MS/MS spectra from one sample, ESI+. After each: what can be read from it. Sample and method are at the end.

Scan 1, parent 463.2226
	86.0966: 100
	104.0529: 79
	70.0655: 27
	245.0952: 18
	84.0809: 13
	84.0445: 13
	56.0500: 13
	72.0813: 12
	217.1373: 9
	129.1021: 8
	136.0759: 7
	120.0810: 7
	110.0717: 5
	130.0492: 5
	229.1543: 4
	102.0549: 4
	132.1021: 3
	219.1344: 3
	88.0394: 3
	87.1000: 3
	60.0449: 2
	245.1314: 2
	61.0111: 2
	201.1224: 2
The ion is C19H35N4O7S+. Estimated probability 0.92. Observed at 163 s.
Fragment ions: 56.0500 = C3H6N+; 70.0655 = C4H8N+; 72.0813 = C4H10N+; 84.0445 = C4H6NO+; 84.0809 = C5H10N+; 86.0966 = C5H12N+; 104.0529 = C4H10NS+; 110.0717 = C5H8N3+; 120.0810 = C8H10N+; 129.1021 = C6H13N2O+; 130.0492 = C5H8NO3+; 136.0759 = C8H10NO+; 217.1373 = C10H21N2OS+

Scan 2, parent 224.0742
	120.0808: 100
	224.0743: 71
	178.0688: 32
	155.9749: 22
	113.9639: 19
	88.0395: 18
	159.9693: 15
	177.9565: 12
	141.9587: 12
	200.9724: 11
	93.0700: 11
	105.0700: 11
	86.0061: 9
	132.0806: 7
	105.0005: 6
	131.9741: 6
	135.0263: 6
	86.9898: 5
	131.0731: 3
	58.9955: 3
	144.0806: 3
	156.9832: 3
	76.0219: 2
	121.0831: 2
Ion C11H14NO2S+, likely [M+H]+ of C11H13NO2S; structure open. Likely class: Carboxylic acids and derivatives. Estimated probability 0.95. Observed at 167 s.
Fragment ions: 86.0061 = C3H4NS+; 86.9898 = C3H3OS+; 88.0395 = C3H6NO2+; 93.0700 = C7H9+; 105.0005 = C3H5O2S+; 105.0700 = C8H9+; 113.9639 = C3NO2S+; 120.0808 = C8H10N+; 132.0806 = C9H10N+ loss of C2H4O2S; 135.0263 = C8H7S+ loss of C3H7NO2; 178.0688 = C10H12NS+ loss of CH2O2; 224.0743 = precursor
Chance of each structure for C11H13NO2S [M+H]+: 2-(4-methylphenyl)-1,3-thiazolidine-4-carboxylic acid, Cc1ccc(C2NC(C(=O)O)CS2)cc1 (40%); 2-(2-methylphenyl)-1,3-thiazolidine-4-carboxylic acid, Cc1ccccc1C1NC(C(=O)O)CS1 (5%); 2-(3-methylphenyl)-1,3-thiazolidine-4-carboxylic acid, Cc1cccc(C2NC(C(=O)O)CS2)c1 (5%); something else (50%)

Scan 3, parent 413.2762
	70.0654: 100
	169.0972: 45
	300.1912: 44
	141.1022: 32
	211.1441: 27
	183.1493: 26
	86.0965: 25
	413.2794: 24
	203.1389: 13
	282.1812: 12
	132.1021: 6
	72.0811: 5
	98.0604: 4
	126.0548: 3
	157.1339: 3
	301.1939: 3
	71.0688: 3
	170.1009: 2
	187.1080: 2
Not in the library, but it fragments like diprotin A (CCC(C)C(N)C(=O)N1CCCC1C(=O)NC(C(=O)O)C(C)CC) offset by +71.0371 = +C3H5NO. So [M+H]+ of C20H36N4O5. The formula is firmer than the structure. Observed at 177 s.
Fragment ions: 70.0654 = C4H8N+; 72.0811 = C4H10N+; 86.0965 = C5H12N+; 98.0604 = C5H8NO+; 126.0548 = C6H8NO2+; 132.1021 = C6H14NO2+; 141.1022 = C7H13N2O+; 157.1339 = C8H17N2O+; 169.0972 = C8H13N2O2+; 183.1493 = C10H19N2O+; 187.1080 = C8H15N2O3+; 203.1389 = C9H19N2O3+; 211.1441 = C11H19N2O2+; 282.1812 = C14H24N3O3+; 300.1912 = C14H26N3O4+; 413.2794 = precursor

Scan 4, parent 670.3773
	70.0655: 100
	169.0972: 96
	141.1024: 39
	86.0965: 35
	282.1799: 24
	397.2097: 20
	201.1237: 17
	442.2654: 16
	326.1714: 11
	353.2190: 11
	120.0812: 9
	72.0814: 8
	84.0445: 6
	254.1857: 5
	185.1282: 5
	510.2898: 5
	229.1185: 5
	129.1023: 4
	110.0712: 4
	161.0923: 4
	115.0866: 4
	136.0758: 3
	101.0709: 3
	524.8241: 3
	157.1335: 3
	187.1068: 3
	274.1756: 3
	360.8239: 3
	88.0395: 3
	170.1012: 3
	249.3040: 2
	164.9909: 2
Ion C30H52N7O10+, likely [M+H]+ of C30H51N7O10; structure open. Estimated probability 0.95. Observed at 181 s.
Fragment ions: 70.0655 = C4H8N+; 72.0814 = C4H10N+; 84.0445 = C4H6NO+; 86.0965 = C5H12N+; 120.0812 = C8H10N+; 129.1023 = C6H13N2O+; 141.1024 = C7H13N2O+; 169.0972 = C8H13N2O2+; 185.1282 = C9H17N2O2+; 201.1237 = C9H17N2O3+; 229.1185 = C10H17N2O4+; 254.1857 = C13H24N3O2+; 282.1799 = C12H22N6O2+•; 353.2190 = C17H29N4O4+

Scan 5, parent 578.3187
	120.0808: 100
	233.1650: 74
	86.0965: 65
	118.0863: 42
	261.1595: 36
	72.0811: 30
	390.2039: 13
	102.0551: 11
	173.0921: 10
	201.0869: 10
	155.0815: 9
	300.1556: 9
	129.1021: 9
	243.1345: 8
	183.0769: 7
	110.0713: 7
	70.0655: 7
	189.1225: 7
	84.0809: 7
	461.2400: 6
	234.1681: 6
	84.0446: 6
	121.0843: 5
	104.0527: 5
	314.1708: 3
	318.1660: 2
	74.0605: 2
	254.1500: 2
Ion C28H44N5O8+, likely [M+H]+ of C28H43N5O8; structure open. Likely class: Carboxylic acids and derivatives. Estimated probability 0.96. Observed at 182 s.
Fragment ions: 70.0655 = C4H8N+; 72.0811 = C4H10N+; 84.0446 = C4H6NO+; 84.0809 = C5H10N+; 86.0965 = C5H12N+; 102.0551 = C4H8NO2+; 110.0713 = C5H8N3+; 118.0863 = C5H12NO2+; 120.0808 = C8H10N+; 129.1021 = C6H13N2O+; 155.0815 = C7H11N2O2+; 173.0921 = C7H13N2O3+; 183.0769 = C8H11N2O3+; 201.0869 = C8H13N2O4+; 233.1650 = C14H21N2O+; 243.1345 = C11H19N2O4+; 261.1595 = C15H21N2O2+; 300.1556 = C13H22N3O5+; 461.2400 = C23H33N4O6+
Chance of each structure for C28H43N5O8 [M+H]+: CC(C)CC(NC(=O)C(N)Cc1ccccc1)C(=O)NC(CCC(=O)O)C(=O)NC(C)C(=O)NC(C(=O)O)C(C)C (in silico) (16%); something else (84%)

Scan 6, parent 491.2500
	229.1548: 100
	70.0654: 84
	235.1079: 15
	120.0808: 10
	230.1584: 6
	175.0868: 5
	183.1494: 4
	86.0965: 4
The ion is C24H35N4O7+. Estimated probability 1.00. Observed at 192 s.
Fragment ions: 70.0654 = C4H8N+; 86.0965 = C5H12N+; 120.0808 = C8H10N+; 175.0868 = C10H11N2O+; 183.1494 = C10H19N2O+; 229.1548 = C11H21N2O3+; 235.1079 = C12H15N2O3+

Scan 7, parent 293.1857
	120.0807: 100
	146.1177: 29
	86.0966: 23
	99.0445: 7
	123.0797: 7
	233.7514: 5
Ion C16H25N2O3+, likely [M+H]+ of C16H24N2O3; structure open. Likely class: Carboxylic acids and derivatives. Estimated probability 0.98. Observed at 202 s.
Fragment ions: 86.0966 = C5H12N+; 99.0445 = C5H7O2+; 120.0807 = C8H10N+; 123.0797 = C8H11O+; 146.1177 = C7H16NO2+
Chance of each structure for C16H24N2O3 [M+H]+: COC(=O)C(CC(C)C)NC(=O)C(N)Cc1ccccc1 (46%); COC(=O)C(Cc1ccccc1)NC(=O)C(N)CC(C)C (7%); CCC(C)C(NC(=O)C(N)Cc1ccccc1)C(=O)OC (in silico) (3%); something else (44%)

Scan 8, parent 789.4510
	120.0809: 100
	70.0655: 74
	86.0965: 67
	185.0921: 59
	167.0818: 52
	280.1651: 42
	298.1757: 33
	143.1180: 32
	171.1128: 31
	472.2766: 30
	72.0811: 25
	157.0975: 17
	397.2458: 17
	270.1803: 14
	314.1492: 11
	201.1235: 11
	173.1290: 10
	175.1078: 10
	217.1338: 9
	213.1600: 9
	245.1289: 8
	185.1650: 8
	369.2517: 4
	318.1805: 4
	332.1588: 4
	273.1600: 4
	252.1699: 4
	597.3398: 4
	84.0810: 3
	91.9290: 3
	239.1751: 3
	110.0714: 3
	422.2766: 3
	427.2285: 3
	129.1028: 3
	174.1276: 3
Ion C38H61N8O10+, likely [M+H]+ of C38H60N8O10; structure open. Likely class: Polypeptides. Estimated probability 0.95. Observed at 209 s.
Fragment ions: 70.0655 = C4H8N+; 72.0811 = C4H10N+; 86.0965 = C5H12N+; 120.0809 = C8H10N+; 143.1180 = C7H15N2O+; 157.0975 = C7H13N2O2+; 167.0818 = C8H11N2O2+; 171.1128 = C8H15N2O2+; 173.1290 = C8H17N2O2+; 175.1078 = C7H15N2O3+; 185.0921 = C8H13N2O3+; 185.1650 = C10H21N2O+; 201.1235 = C9H17N2O3+; 213.1600 = C11H21N2O2+; 217.1338 = C13H17N2O+; 245.1289 = C14H17N2O2+; 280.1651 = C14H22N3O3+; 298.1757 = C14H24N3O4+; 314.1492 = C17H20N3O3+; 369.2517 = C19H29N8+; 472.2766 = C21H38N5O7+

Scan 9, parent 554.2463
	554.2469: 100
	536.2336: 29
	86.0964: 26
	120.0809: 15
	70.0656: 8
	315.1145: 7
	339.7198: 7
Level 4: C34H37NO4P+. Observed at 225 s.
Fragment ions: 70.0656 = C4H8N+; 86.0964 = C5H12N+; 120.0809 = C8H10N+; 315.1145 = C18H20O3P+; 536.2336 = C34H35NO3P+ loss of H2O; 554.2469 = precursor

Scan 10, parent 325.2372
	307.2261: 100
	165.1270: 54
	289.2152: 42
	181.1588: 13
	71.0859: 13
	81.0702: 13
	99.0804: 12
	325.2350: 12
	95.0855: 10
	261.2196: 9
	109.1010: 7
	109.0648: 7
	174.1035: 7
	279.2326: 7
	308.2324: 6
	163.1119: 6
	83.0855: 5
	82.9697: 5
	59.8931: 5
Ion C19H33O4+, likely [M+H]+ of C19H32O4; structure open. Estimated probability 0.91. Observed at 367 s.
Fragment ions: 71.0859 = C5H11+; 81.0702 = C6H9+; 83.0855 = C6H11+; 95.0855 = C7H11+; 99.0804 = C6H11O+; 109.0648 = C7H9O+; 109.1010 = C8H13+; 163.1119 = C11H15O+; 165.1270 = C11H17O+; 181.1588 = C12H21O+; 279.2326 = C18H31O2+ loss of CH2O2; 307.2261 = C19H31O3+ loss of H2O; 325.2350 = precursor

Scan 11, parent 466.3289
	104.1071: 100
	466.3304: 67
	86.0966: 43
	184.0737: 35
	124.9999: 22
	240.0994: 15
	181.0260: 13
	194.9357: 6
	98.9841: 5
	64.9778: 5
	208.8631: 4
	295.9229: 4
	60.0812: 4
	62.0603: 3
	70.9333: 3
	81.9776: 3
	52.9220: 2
Ion C23H49NO6P+, likely [M+H]+ of C23H48NO6P; structure open. Likely class: Glycerophospholipids. Estimated probability 0.95. Observed at 367 s.
Fragment ions: 86.0966 = C5H12N+; 98.9841 = H4O4P+; 104.1071 = C5H14NO+; 124.9999 = C2H6O4P+; 181.0260 = C5H10O5P+; 184.0737 = C5H15NO4P+; 240.0994 = C8H19NO5P+; 466.3304 = precursor

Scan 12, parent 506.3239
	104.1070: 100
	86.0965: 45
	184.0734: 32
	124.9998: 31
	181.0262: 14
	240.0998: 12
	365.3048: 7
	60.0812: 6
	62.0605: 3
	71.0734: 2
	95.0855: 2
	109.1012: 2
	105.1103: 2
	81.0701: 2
The ion is C25H49NO7P+. Likely class: Glycerophospholipids. Estimated probability 1.00. Observed at 395 s.
Fragment ions: 60.0812 = C3H10N+; 86.0965 = C5H12N+; 104.1070 = C5H14NO+; 124.9998 = C2H6O4P+; 181.0262 = C5H10O5P+; 184.0734 = C5H15NO4P+; 240.0998 = C8H19NO5P+; 365.3048 = C23H41O3+

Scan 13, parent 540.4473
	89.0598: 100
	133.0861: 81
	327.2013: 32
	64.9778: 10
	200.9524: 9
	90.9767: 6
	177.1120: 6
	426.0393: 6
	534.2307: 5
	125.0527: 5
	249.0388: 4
Ion C28H62NO8+, likely [M+NH4]+ of C28H58O8; structure open. Likely class: Organooxygen compounds. Estimated probability 0.94. Observed at 465 s.
Fragment ions: 327.2013 = C14H31O8+
Chance of each structure for C28H58O8 [M+NH4]+: CCCCCCCCCCCCCCOCCOCCOCCOCCOCCOCCOCCO (57%); something else (43%)

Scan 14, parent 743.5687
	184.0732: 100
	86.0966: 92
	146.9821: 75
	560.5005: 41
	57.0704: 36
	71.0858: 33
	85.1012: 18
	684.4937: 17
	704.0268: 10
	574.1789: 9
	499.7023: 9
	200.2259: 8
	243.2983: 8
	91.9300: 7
The ion is C39H81N2NaO7P+. Estimated probability 0.95. Observed at 471 s.
Fragment ions: 57.0704 = C4H9+; 71.0858 = C5H11+; 85.1012 = C6H13+; 86.0966 = C5H12N+; 146.9821 = C2H5NaO4P+; 560.5005 = C34H67NNaO3+; 684.4937 = C36H72NNaO7P+ loss of C3H9N

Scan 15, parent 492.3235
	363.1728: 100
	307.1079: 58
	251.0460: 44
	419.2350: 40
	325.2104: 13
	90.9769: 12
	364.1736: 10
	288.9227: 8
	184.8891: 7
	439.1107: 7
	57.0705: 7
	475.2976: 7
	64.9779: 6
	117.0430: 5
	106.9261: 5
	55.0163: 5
The ion is C28H47NO4P+. This ion alone may not settle the call. Estimated probability 0.90. Observed at 471 s.
Fragment ions: 57.0705 = C4H9+; 251.0460 = C12H12O4P+; 363.1728 = C20H28O4P+; 419.2350 = C24H36O4P+ loss of C4H11N; 475.2976 = C28H44O4P+ loss of NH3

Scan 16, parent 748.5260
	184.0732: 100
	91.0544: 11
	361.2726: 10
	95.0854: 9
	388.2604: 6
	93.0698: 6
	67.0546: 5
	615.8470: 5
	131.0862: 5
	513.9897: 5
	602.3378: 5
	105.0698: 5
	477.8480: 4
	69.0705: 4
The ion is C43H75NO7P+. Estimated probability 0.92. Observed at 517 s.
Fragment ions: 67.0546 = C5H7+; 69.0705 = C5H9+; 91.0544 = C7H7+; 93.0698 = C7H9+; 95.0854 = C7H11+; 105.0698 = C8H9+; 131.0862 = C10H11+; 184.0732 = C5H15NO4P+; 361.2726 = C23H37O3+; 388.2604 = C20H39NO4P+
